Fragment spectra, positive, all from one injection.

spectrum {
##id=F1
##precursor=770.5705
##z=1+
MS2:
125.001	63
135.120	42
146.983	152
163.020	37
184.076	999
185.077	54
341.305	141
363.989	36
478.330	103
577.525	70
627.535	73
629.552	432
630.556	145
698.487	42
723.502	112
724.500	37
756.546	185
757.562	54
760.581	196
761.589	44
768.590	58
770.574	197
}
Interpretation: The ion is C43H81NO8P+. Confidence 0.98. RT 639 s.
Peak assignments: 770.574 C43H81NO8P+ (precursor); 698.487 C38H69NO8P+ (C5H12 lost); 629.552 C41H73O4+; 577.525 C37H69O4+; 478.330 C24H49NO6P+; 341.305 C21H41O3+; 125.001 C2H6O4P+

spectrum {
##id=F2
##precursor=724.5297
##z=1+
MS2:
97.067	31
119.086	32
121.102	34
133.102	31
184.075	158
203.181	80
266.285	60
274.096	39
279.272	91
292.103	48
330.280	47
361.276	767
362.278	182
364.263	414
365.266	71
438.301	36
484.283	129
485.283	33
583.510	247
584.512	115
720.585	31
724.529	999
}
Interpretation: The ion is C41H75NO7P+. Class: Glycerophospholipids. Confidence 1.00. RT 698 s.
Peak assignments: 724.529 C41H75NO7P+ (precursor); 583.510 C39H67O3+; 484.283 C25H43NO6P+; 438.301 C21H45NO6P+; 361.276 C23H37O3+; 330.280 C22H36NO+; 279.272 C19H35O+; 266.285 C18H36N+; 203.181 C15H23+; 133.102 C10H13+; 121.102 C9H13+; 119.086 C9H11+; 97.067 C6H9O+

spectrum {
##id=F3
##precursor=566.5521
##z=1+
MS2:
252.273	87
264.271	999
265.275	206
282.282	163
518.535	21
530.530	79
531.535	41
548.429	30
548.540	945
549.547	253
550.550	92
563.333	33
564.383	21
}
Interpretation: Head-group and chain ions give ceramide: Cer 18:1;O2/18:0, C36H71NO3, [M+H]+. Double-bond positions are not determined. RT 782 s.
Peak assignments: 548.540 C36H70NO2+ (H2O lost); 530.530 C36H68NO+ (2 H2O lost); 282.282 C18H36NO+; 264.271 C18H34N+; 252.273 C17H34N+

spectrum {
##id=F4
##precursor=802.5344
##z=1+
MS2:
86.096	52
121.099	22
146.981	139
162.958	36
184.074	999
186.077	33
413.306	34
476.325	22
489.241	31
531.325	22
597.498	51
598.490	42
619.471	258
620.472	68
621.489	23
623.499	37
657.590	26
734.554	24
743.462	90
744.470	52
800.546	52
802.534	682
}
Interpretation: The ion is C44H78NNaO8P+. Confidence 0.94. RT 632 s.
Peak assignments: 802.534 C44H78NNaO8P+ (precursor); 743.462 C41H69NaO8P+ (C3H9N lost); 86.096 C5H12N+

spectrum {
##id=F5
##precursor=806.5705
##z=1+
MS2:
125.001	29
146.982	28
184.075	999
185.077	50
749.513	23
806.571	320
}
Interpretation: [M+H]+ of PC 38:6, C46H80NO8P. Confidence 0.94. RT 721 s.
Peak assignments: 806.571 C46H81NO8P+ (precursor); 184.075 C5H15NO4P+

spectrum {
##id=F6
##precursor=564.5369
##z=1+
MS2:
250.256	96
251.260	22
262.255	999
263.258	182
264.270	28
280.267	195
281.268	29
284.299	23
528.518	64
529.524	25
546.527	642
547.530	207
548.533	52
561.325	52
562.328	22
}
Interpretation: Likely formula C36H69NO3 ([M+H]+, ion C36H70NO3+). Confidence 1.00. RT 735 s.
Peak assignments: 546.527 C36H68NO2+ (H2O lost); 528.518 C36H66NO+ (2 H2O lost); 280.267 C18H34NO+; 262.255 C18H32N+; 250.256 C17H32N+

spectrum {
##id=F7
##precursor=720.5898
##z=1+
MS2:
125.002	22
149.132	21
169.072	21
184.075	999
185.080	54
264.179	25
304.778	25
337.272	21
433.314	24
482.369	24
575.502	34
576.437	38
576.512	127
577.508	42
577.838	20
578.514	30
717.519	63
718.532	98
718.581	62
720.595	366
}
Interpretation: Lipid: PC O-32:0 (C40H82NO7P, [M+H]+). RT 671 s.
Peak assignments: 720.595 C40H83NO7P+ (precursor); 576.512 C33H71NO4P+; 184.075 C5H15NO4P+

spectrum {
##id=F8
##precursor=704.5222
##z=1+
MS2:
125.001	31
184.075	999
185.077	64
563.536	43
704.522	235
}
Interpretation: phosphatidylcholine; PC 30:1; C38H74NO8P; [M+H]+. Only the total of carbons and double bonds is known. RT 674 s.
Peak assignments: 704.522 C38H75NO8P+ (precursor); 184.075 C5H15NO4P+

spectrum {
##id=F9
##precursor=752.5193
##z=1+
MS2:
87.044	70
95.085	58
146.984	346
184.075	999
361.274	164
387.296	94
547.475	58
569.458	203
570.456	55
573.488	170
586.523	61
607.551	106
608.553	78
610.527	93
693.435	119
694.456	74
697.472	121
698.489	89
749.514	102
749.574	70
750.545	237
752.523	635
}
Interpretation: The ion is C40H76NNaO8P+. Another ion of the same compound would help confirm this. Confidence 0.96. RT 734 s.
Peak assignments: 752.523 C40H76NNaO8P+ (precursor); 146.984 C2H5NaO4P+; 87.044 C4H7O2+

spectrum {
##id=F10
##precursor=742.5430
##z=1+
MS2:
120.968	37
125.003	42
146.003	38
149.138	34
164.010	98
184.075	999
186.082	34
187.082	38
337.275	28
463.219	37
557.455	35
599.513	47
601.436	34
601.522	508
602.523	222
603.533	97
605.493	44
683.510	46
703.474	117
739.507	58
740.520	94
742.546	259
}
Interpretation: The ion is C41H77NO8P+. Class: Glycerophospholipids. Confidence 0.99. RT 699 s.
Peak assignments: 742.546 C41H77NO8P+ (precursor); 683.510 C39H72O7P+ (C2H5NO lost); 605.493 C34H70O6P+; 601.522 C39H69O4+; 599.513 C39H67O4+

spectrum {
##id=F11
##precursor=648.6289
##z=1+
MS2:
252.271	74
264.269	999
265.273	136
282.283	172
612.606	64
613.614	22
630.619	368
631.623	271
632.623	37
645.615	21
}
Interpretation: Fragments are those of a ceramide. Mass fits Cer 18:1;O2/24:1, C42H81NO3, as [M+H]+. Double-bond positions are not determined. RT 761 s.
Peak assignments: 630.619 C42H80NO2+ (H2O lost); 282.283 C18H36NO+; 264.269 C18H34N+; 252.271 C17H34N+

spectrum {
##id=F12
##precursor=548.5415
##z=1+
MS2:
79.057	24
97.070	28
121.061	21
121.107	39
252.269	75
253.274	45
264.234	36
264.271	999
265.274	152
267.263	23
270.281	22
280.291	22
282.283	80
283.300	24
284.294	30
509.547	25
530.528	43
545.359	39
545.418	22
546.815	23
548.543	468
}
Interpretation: Tentative composition C36H70NO2+. Another ion of the same compound would help confirm this. Confidence 0.78. RT 787 s.
Peak assignments: 548.543 C36H70NO2+ (precursor); 282.283 C18H36NO+; 264.271 C18H34N+; 252.269 C17H34N+

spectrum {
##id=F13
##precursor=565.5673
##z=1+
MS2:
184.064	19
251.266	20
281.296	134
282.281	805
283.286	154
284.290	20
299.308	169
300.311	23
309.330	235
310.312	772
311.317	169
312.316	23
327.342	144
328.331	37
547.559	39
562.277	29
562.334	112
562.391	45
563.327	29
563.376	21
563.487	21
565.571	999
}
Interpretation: Likely formula C36H72N2O2 ([M+H]+, ion C36H73N2O2+). Confidence 0.97. RT 840 s.
Peak assignments: 565.571 C36H73N2O2+ (precursor); 547.559 C36H71N2O+ (H2O lost); 327.342 C20H43N2O+; 310.312 C20H40NO+; 309.330 C20H41N2+; 299.308 C18H39N2O+; 282.281 C18H36NO+; 281.296 C18H37N2+
Chance of each structure for C36H72N2O2 [M+H]+: N-[2-(hexadecanoylamino)ethyl]octadecanamide, CCCCCCCCCCCCCCCCCC(=O)NCCNC(=O)CCCCCCCCCCCCCCC, p=0.52; not listed, p=0.48

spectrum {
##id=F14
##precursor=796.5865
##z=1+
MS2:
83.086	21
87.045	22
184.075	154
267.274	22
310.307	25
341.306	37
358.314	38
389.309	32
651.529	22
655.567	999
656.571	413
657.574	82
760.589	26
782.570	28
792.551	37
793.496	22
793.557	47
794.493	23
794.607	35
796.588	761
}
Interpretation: The ion is C45H83NO8P+. Class: Glycerophospholipids. Confidence 1.00. RT 650 s.
Peak assignments: 796.588 C45H83NO8P+ (precursor); 655.567 C43H75O4+; 184.075 C5H15NO4P+

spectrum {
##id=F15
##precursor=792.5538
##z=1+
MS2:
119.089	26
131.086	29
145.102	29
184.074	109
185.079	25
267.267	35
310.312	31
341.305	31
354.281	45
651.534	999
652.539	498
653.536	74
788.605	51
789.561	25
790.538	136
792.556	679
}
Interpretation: The ion is C45H79NO8P+. Class: Glycerophospholipids. Confidence 1.00. RT 761 s.
Peak assignments: 792.556 C45H79NO8P+ (precursor); 184.074 C5H15NO4P+

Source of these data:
Organism or sample type: Mus musculus
Mass spectrometer: Bruker impact HD (Q-TOF)
Material: fetal brain
Time: embryonic day 17.5
Project: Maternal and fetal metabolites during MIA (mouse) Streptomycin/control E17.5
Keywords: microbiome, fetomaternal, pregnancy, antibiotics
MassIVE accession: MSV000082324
